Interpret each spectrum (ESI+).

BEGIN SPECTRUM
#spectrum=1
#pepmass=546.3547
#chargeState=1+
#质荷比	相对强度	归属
104.107	22	C5H14NO+
124.999	9	C2H6O4P+
166.057	2
184.073	100
185.076	9
339.285	4
363.290	6	C23H39O3+ (C5H14NO4P lost)
528.349	5
529.352	3
546.352	10	precursor
END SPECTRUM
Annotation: Fragments are those of a lysophosphatidylcholine. Mass fits LPC 20:3, C28H52NO7P, as [M+H]+. Eluted at 6.8 min.

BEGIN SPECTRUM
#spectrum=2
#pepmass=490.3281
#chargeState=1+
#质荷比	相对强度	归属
84.082	2
91.054	2
93.070	5	C7H9+
95.086	5	C7H11+
98.984	6	H4O4P+
109.099	3
119.083	4
121.101	4	C9H13+
125.002	2
133.099	2
135.116	4	C10H15+
140.146	2
155.011	7	C3H8O5P+
166.153	2
182.186	2
206.190	4
220.204	3
234.226	3
248.238	2
318.314	100	C22H40N+ (C3H9O6P lost)
319.318	27
336.325	49	C22H42NO+ (C3H7O5P lost)
337.333	11
338.329	2
353.304	6
416.291	9	C22H43NO4P+ (C3H6O2 lost)
417.296	2
472.311	6
473.318	2
490.331	5	precursor
END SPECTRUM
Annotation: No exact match. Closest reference: LPE O-18:2 ([M+H]+ 464.3136), shifted by +26.0157 (+C2H2). Likely C25H48NO6P, observed as [M+H]+. The scaffold is a hypothesis. Eluted at 7.3 min.

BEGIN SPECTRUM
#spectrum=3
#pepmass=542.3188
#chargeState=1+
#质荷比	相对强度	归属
97.064	3
104.108	42
123.116	4	C9H15+
125.003	10
138.058	4
140.069	8	C7H10NO2+
146.981	17	C2H5NaO4P+
159.090	4
165.993	3
169.084	5	C7H14NaO3+
180.040	4
184.073	100
184.123	5
185.064	3
185.099	4
216.991	3
231.156	4
239.099	4
254.254	4
280.142	4
284.947	4
295.146	8
295.210	3
327.216	4
337.273	9	C21H37O3+
359.253	5	C21H36NaO3+ (C5H14NO4P lost)
426.243	4
439.218	8
465.314	4
467.265	3
483.246	53	C23H41NaO7P+ (C3H9N lost)
484.248	21
485.251	6
502.361	4
527.368	4
542.327	5
END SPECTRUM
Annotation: The ion is C26H50NNaO7P+. Likely class: Glycerophospholipids. Eluted at 6.6 min.

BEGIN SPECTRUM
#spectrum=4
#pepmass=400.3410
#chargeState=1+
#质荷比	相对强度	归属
85.028	100	C4H5O2+
85.049	12
86.029	5
93.068	6
96.010	5
109.099	5
117.065	4
119.089	4
121.062	4
121.099	4
129.077	4
136.926	4
144.102	49	C7H14NO2+
159.106	4
162.133	5
175.030	7
180.076	5
191.156	4
202.014	4
224.098	4
234.081	4
240.241	6
283.262	3
313.204	4
322.206	4
331.213	4
337.222	5
339.225	13
340.217	3
341.272	10
342.276	6
343.186	4
343.279	3
357.228	3
400.341	41	precursor
END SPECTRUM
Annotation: The ion is C23H46NO4+. Likely class: Fatty Acyls. Eluted at 7.6 min.

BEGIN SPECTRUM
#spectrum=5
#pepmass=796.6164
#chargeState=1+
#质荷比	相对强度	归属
86.096	9	C5H12N+
135.002	9
136.078	15
145.092	13
184.072	100
192.070	12
265.120	9	C11H22O5P+
361.281	10
369.217	9	C20H34O4P+
411.187	10
422.873	9
424.110	10
433.216	8
437.190	9
460.228	16
475.232	9
542.264	14
542.752	14
586.320	9
601.670	8
606.547	15
607.540	21	C35H76O5P+ (C11H11NO2 lost)
618.127	8
655.561	10	C43H75O4+ (C3H12NO3P lost)
657.496	9
666.043	8
684.633	10
693.886	11
714.371	9
734.201	9
736.953	10
782.235	9
788.904	10
792.566	10
793.770	9
794.605	40
END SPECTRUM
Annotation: Lipid: PC O-38:4 (C46H86NO7P, [M+H]+). Eluted at 6.0 min.

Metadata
Sample origin: Homo sapiens
Instrument: maXis
Preparation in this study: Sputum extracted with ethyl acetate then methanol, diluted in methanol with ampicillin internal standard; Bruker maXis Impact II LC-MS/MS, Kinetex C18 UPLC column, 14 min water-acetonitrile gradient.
Extract: ethyl acetate and methanol
Material: sputum
Method: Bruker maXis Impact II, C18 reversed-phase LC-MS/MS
Clinical group: cystic fibrosis
Project: Longitudinal CF Sputum Samples
Keywords: Cystic Fibrosis
